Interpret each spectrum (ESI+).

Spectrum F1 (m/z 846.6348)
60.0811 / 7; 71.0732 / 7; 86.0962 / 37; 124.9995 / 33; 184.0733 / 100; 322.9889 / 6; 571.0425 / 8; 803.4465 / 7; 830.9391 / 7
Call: Lipid: PC O-42:7 (C50H88NO7P, [M+H]+). Observed at 567 s.
Assigned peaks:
184.0733: C5H15NO4P+
124.9995: C2H6O4P+
86.0962: C5H12N+
60.0811: C3H10N+

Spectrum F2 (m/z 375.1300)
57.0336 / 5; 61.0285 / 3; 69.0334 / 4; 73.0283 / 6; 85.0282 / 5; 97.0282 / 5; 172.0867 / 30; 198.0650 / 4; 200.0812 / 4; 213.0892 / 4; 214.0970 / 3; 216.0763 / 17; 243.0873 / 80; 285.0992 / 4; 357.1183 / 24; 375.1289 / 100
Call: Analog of Riboflavin (Cc1cc2nc3c(=O)[nH]c(=O)nc-3n(CC(O)C(O)C(O)CO)c2cc1C); mass difference -2.0157, -H2. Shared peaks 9, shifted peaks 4. So [M+H]+ of C17H18N4O6. The formula is firmer than the structure. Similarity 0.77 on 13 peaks. Observed at 233 s.
Assigned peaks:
375.1289: C17H19N4O6+ (precursor)
357.1183: C17H17N4O5+ (loss of H2O)
243.0873: C12H11N4O2+
216.0763: C11H10N3O2+
214.0970: C12H12N3O+
200.0812: C11H10N3O+
198.0650: C11H8N3O+
172.0867: C10H10N3+
97.0282: C5H5O2+
73.0283: C3H5O2+
69.0334: C4H5O+
61.0285: C2H5O2+
57.0336: C3H5O+

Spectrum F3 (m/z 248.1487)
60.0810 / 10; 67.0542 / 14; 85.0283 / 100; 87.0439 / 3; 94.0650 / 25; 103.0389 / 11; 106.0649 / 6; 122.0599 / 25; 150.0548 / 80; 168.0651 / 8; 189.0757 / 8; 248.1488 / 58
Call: acylcarnitine; CAR 4:0;O; C11H21NO5; [M+H]+. Observed at 63 s.
Assigned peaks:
248.1488: C11H22NO5+ (precursor)
189.0757: C8H13O5+ (loss of C3H9N)
168.0651: C8H10NO3+ (loss of C3H12O2)
150.0548: C8H8NO2+ (loss of C3H14O3)
122.0599: C7H8NO+
106.0649: C7H8N+
103.0389: C4H7O3+
94.0650: C6H8N+
85.0283: C4H5O2+
67.0542: C5H7+
60.0810: C3H10N+

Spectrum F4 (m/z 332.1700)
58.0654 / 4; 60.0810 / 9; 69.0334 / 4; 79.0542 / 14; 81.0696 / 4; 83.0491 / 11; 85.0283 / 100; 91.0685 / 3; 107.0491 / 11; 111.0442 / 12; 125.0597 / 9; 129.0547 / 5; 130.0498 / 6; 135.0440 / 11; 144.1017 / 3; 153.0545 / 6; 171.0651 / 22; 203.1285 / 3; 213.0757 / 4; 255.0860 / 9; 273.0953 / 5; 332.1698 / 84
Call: The ion is C15H26NO7+. Observed at 81 s.
Assigned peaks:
332.1698: C15H26NO7+ (precursor)
255.0860: C12H15O6+ (loss of C3H11NO)
213.0757: C10H13O5+
171.0651: C8H11O4+
153.0545: C8H9O3+
135.0440: C8H7O2+
130.0498: C5H8NO3+
129.0547: C6H9O3+
125.0597: C7H9O2+
111.0442: C6H7O2+
107.0491: C7H7O+
85.0283: C4H5O2+
83.0491: C5H7O+
81.0696: C6H9+
79.0542: C6H7+
60.0810: C3H10N+

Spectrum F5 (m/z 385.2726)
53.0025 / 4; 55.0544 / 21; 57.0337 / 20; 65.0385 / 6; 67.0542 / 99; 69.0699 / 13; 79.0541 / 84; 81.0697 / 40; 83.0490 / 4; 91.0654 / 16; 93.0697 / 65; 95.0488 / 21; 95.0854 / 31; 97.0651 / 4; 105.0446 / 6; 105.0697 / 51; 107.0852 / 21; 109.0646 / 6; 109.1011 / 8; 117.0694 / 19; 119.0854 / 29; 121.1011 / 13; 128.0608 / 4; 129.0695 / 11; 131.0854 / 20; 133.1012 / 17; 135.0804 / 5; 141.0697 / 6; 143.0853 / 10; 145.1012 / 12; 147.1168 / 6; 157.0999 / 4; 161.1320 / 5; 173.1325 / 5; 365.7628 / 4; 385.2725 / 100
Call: The ion is C25H37O3+. Observed at 430 s.
Assigned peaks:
385.2725: C25H37O3+ (precursor)
173.1325: C13H17+
161.1320: C12H17+
147.1168: C11H15+
145.1012: C11H13+
143.0853: C11H11+
141.0697: C11H9+
135.0804: C9H11O+
133.1012: C10H13+
131.0854: C10H11+
129.0695: C10H9+
121.1011: C9H13+
119.0854: C9H11+
117.0694: C9H9+
109.1011: C8H13+
109.0646: C7H9O+
107.0852: C8H11+
105.0697: C8H9+
95.0854: C7H11+
95.0488: C6H7O+
93.0697: C7H9+
83.0490: C5H7O+
81.0697: C6H9+
79.0541: C6H7+
69.0699: C5H9+
67.0542: C5H7+
65.0385: C5H5+
57.0337: C3H5O+
55.0544: C4H7+

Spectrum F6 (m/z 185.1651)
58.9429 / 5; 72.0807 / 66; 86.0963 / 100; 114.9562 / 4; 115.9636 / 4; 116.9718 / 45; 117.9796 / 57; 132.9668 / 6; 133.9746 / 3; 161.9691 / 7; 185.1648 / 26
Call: The ion is C10H21N2O+. Class: Carboxylic acids and derivatives. Observed at 221 s.
Assigned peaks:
185.1648: C10H21N2O+ (precursor)
86.0963: C5H12N+ (loss of C5H9NO)
72.0807: C4H10N+

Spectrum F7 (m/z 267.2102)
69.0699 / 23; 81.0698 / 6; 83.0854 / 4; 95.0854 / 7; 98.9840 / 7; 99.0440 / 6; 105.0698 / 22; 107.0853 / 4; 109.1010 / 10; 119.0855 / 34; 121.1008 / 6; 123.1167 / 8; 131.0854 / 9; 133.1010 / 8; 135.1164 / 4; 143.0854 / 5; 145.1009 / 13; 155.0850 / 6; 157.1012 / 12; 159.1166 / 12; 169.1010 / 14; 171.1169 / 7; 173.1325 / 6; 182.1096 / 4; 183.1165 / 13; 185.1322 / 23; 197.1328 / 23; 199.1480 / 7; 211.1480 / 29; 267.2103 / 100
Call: The ion is C20H27+. Observed at 527 s.
Assigned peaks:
267.2103: C20H27+ (precursor)
211.1480: C16H19+ (loss of C4H8)
199.1480: C15H19+ (loss of C5H8)
197.1328: C15H17+ (loss of C5H10)
185.1322: C14H17+ (loss of C6H10)
183.1165: C14H15+ (loss of C6H12)
182.1096: C14H14+•
173.1325: C13H17+ (loss of C7H10)
171.1169: C13H15+ (loss of C7H12)
169.1010: C13H13+ (loss of C7H14)
159.1166: C12H15+
157.1012: C12H13+
155.0850: C12H11+
145.1009: C11H13+
143.0854: C11H11+
135.1164: C10H15+
133.1010: C10H13+
131.0854: C10H11+
123.1167: C9H15+
121.1008: C9H13+
119.0855: C9H11+
109.1010: C8H13+
107.0853: C8H11+
105.0698: C8H9+
95.0854: C7H11+
83.0854: C6H11+
81.0698: C6H9+
69.0699: C5H9+

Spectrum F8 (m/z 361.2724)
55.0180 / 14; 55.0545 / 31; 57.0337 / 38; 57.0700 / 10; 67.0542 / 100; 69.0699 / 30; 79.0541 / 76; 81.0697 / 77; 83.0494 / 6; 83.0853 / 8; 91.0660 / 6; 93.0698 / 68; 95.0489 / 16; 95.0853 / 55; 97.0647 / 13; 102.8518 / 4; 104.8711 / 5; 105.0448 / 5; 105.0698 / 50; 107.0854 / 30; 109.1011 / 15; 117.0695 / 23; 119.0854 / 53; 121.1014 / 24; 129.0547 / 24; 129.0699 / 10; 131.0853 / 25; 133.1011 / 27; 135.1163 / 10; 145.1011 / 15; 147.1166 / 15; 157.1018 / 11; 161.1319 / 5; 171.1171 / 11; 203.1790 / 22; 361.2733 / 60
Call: The ion is C23H37O3+. Observed at 432 s.
Assigned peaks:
361.2733: C23H37O3+ (precursor)
203.1790: C15H23+
171.1171: C13H15+
161.1319: C12H17+
157.1018: C12H13+
147.1166: C11H15+
145.1011: C11H13+
135.1163: C10H15+
133.1011: C10H13+
131.0853: C10H11+
129.0699: C10H9+
129.0547: C6H9O3+
121.1014: C9H13+
119.0854: C9H11+
117.0695: C9H9+
109.1011: C8H13+
107.0854: C8H11+
105.0698: C8H9+
97.0647: C6H9O+
95.0853: C7H11+
95.0489: C6H7O+
93.0698: C7H9+
83.0853: C6H11+
83.0494: C5H7O+
81.0697: C6H9+
79.0541: C6H7+
69.0699: C5H9+
67.0542: C5H7+
57.0700: C4H9+
57.0337: C3H5O+
55.0545: C4H7+
55.0180: C3H3O+

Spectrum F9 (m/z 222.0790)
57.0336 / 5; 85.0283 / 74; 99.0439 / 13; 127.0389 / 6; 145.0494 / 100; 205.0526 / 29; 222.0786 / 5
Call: The ion is C8H16NO4S+. Observed at 65 s.
Assigned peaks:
222.0786: C8H16NO4S+ (precursor)
205.0526: C8H13O4S+ (loss of NH3)
145.0494: C6H9O4+ (loss of C2H7NS)
127.0389: C6H7O3+ (loss of C2H9NOS)
99.0439: C5H7O2+
85.0283: C4H5O2+
57.0336: C3H5O+

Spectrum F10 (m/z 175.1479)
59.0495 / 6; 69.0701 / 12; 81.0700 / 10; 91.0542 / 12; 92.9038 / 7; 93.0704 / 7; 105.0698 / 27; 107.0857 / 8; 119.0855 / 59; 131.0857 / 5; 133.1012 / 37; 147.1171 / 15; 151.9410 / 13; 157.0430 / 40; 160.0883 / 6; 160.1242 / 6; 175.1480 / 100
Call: The ion is C13H19+. Observed at 527 s.
Assigned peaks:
175.1480: C13H19+ (precursor)
160.1242: C12H16+•
147.1171: C11H15+ (loss of C2H4)
133.1012: C10H13+ (loss of C3H6)
131.0857: C10H11+ (loss of C3H8)
119.0855: C9H11+ (loss of C4H8)
107.0857: C8H11+ (loss of C5H8)
105.0698: C8H9+ (loss of C5H10)
93.0704: C7H9+ (loss of C6H10)
91.0542: C7H7+ (loss of C6H12)
81.0700: C6H9+ (loss of C7H10)
69.0701: C5H9+
Candidates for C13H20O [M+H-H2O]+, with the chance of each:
0.12 2,5,5-trimethyl-1,3,6,7-tetrahydronaphthalen-2-ol, CC1(O)CC=C2C(=CCCC2(C)C)C1
0.03 CC1=CC2=CC(O)CC(C)(C)C2CC1 (in silico)
0.85 not listed

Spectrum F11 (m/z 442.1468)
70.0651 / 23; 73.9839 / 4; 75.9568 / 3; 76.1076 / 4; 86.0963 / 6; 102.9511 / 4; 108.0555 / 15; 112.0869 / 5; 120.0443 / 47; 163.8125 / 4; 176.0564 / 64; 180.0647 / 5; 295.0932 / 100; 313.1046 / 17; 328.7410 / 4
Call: [M+H]+, C19H19N7O6, Nc1nc(=O)c2nc(CNc3ccc(C(=O)NC(CCC(=O)O)C(=O)O)cc3)cnc2[nH]1, folic acid [level 2]. Class: Organic acids and derivatives / Carboxylic acids and derivatives. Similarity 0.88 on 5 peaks. Observed at 198 s.
Assigned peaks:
313.1046: C14H13N6O3+
176.0564: C7H6N5O+ from *Cc1cnc2[nH]c(N)nc(=O)c2n1
120.0443: C7H6NO+
108.0555: C5H6N3+

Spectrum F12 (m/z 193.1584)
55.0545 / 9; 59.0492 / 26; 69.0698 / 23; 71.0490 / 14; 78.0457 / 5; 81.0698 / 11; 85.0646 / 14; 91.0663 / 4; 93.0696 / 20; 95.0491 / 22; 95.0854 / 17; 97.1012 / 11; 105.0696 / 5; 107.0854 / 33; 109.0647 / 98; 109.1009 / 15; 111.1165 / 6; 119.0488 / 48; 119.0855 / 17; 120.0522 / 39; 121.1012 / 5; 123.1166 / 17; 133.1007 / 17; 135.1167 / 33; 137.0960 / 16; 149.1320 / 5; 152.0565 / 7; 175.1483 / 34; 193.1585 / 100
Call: The ion is C13H21O+. Observed at 527 s.
Assigned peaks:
193.1585: C13H21O+ (precursor)
175.1483: C13H19+ (loss of H2O)
149.1320: C11H17+ (loss of C2H4O)
137.0960: C9H13O+ (loss of C4H8)
135.1167: C10H15+ (loss of C3H6O)
133.1007: C10H13+ (loss of C3H8O)
123.1166: C9H15+ (loss of C4H6O)
121.1012: C9H13+ (loss of C4H8O)
119.0855: C9H11+ (loss of C4H10O)
111.1165: C8H15+ (loss of C5H6O)
109.1009: C8H13+ (loss of C5H8O)
109.0647: C7H9O+ (loss of C6H12)
107.0854: C8H11+ (loss of C5H10O)
105.0696: C8H9+ (loss of C5H12O)
97.1012: C7H13+ (loss of C6H8O)
95.0854: C7H11+ (loss of C6H10O)
95.0491: C6H7O+ (loss of C7H14)
93.0696: C7H9+
85.0646: C5H9O+
81.0698: C6H9+
71.0490: C4H7O+
69.0698: C5H9+
59.0492: C3H7O+
55.0545: C4H7+
Candidates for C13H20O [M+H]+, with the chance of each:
0.39 Ionone, CC(=O)C=CC1C(C)=CCCC1(C)C
0.10 pseudoionone, CC(=O)C=CC=C(C)CCC=C(C)C
0.04 7-methyl-4-propan-2-yl-1,3,3a,4,5,7a-hexahydroinden-2-one, CC1=CCC(C(C)C)C2CC(=O)CC12
0.47 not listed

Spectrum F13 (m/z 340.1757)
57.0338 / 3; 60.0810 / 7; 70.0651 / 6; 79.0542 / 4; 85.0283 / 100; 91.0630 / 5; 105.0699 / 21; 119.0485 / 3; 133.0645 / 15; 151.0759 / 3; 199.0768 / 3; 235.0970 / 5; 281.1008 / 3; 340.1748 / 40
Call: The ion is C17H26NO6+. Class: Fatty Acyls. Observed at 223 s.
Assigned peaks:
340.1748: C17H26NO6+ (precursor)
235.0970: C13H15O4+
133.0645: C9H9O+
105.0699: C8H9+
85.0283: C4H5O2+
79.0542: C6H7+
70.0651: C4H8N+
60.0810: C3H10N+

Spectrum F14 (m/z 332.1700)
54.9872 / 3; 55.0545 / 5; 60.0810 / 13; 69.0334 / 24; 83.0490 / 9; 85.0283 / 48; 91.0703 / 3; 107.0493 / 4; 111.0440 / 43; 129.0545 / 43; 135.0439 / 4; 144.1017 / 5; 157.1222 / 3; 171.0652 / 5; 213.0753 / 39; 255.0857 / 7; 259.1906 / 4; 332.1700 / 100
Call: The ion is C15H26NO7+. Class: Fatty Acyls. Observed at 177 s.
Assigned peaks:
332.1700: C15H26NO7+ (precursor)
255.0857: C12H15O6+ (loss of C3H11NO)
213.0753: C10H13O5+
171.0652: C8H11O4+
157.1222: C9H17O2+
144.1017: C7H14NO2+
135.0439: C8H7O2+
129.0545: C6H9O3+
111.0440: C6H7O2+
107.0493: C7H7O+
85.0283: C4H5O2+
83.0490: C5H7O+
69.0334: C4H5O+
60.0810: C3H10N+
55.0545: C4H7+

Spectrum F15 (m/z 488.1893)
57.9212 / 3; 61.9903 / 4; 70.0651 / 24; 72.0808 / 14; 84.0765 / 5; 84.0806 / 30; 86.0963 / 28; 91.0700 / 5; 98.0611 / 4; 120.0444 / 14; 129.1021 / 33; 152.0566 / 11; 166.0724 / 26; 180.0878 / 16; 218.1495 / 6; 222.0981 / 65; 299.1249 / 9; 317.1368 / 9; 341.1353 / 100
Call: Ion C21H26N7O7+, likely [M+H]+ of C21H25N7O7; structure open. Observed at 195 s.
Assigned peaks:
299.1249: C14H15N6O2+
222.0981: C9H12N5O2+
218.1495: C9H20N3O3+
180.0878: C7H10N5O+
166.0724: C6H8N5O+
152.0566: C5H6N5O+
120.0444: C7H6NO+
86.0963: C5H12N+
84.0806: C5H10N+
72.0808: C4H10N+
70.0651: C4H8N+
Candidates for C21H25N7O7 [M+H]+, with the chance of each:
0.45 CC(=O)N1c2c(nc(N)[nH]c2=O)NCC1CNc1ccc(C(=O)NC(CCC(=O)O)C(=O)O)cc1
0.08 Nc1nc2c(c(=O)[nH]1)N(C=O)C(CCNc1ccc(C(=O)NC(CCC(=O)O)C(=O)O)cc1)CN2
0.05 CC(=O)Nc1nc2c(c(=O)[nH]1)NC(CNc1ccc(C(=O)NC(CCC(=O)O)C(=O)O)cc1)CN2 (in silico)
0.42 not listed

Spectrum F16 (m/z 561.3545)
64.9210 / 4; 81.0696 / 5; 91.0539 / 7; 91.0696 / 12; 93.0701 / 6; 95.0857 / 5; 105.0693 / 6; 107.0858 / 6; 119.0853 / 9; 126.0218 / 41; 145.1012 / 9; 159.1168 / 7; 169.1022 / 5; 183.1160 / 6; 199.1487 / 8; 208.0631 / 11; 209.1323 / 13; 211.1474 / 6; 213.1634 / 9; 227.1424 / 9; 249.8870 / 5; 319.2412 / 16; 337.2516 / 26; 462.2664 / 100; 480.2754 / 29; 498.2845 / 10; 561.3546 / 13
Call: Ion C28H53N2O7S+, likely [M+NH4]+ of C28H49NO7S; structure open. Observed at 342 s.
Assigned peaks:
561.3546: C28H53N2O7S+ (precursor)
462.2664: C26H40NO4S+ (loss of C2H13NO3)
337.2516: C16H37N2O3S+
319.2412: C16H35N2O2S+
227.1424: C16H19O+
213.1634: C16H21+
211.1474: C16H19+
208.0631: C7H14NO4S+
199.1487: C15H19+
183.1160: C14H15+
159.1168: C12H15+
145.1012: C11H13+
126.0218: C2H8NO3S+
119.0853: C9H11+
107.0858: C8H11+
105.0693: C8H9+
95.0857: C7H11+
93.0701: C7H9+
91.0539: C7H7+
81.0696: C6H9+

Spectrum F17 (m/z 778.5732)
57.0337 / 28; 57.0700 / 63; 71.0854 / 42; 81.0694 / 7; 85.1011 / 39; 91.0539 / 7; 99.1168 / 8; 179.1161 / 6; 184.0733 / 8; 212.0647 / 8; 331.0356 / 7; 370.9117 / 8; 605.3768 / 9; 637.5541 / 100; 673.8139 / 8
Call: The ion is C45H81NO7P+. Class: Glycerophospholipids. Observed at 520 s.
Assigned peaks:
637.5541: C43H73O3+
184.0733: C5H15NO4P+
99.1168: C7H15+
91.0539: C7H7+
85.1011: C6H13+
81.0694: C6H9+
71.0854: C5H11+
57.0700: C4H9+
57.0337: C3H5O+

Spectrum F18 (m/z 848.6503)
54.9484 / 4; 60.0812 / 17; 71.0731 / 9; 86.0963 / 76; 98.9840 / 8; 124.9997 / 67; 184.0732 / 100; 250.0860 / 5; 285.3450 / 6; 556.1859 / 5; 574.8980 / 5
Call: [M+H]+ of PC O-42:6, C50H90NO7P (rule-based lipid annotation). Observed at 588 s.
Assigned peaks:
250.0860: C16H12NO2+
184.0732: C5H15NO4P+
124.9997: C2H6O4P+
98.9840: H4O4P+
86.0963: C5H12N+
60.0812: C3H10N+

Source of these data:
Organism or sample type: Mus musculus
Acquired on: Q Exactive
Preparation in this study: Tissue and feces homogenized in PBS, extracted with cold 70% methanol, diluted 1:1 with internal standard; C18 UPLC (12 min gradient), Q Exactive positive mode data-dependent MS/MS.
Material: liver
Extract: 70% methanol
Dataset: BAAT knockout mouse metabolome
Tags: Mouse, bile acid, BAAT
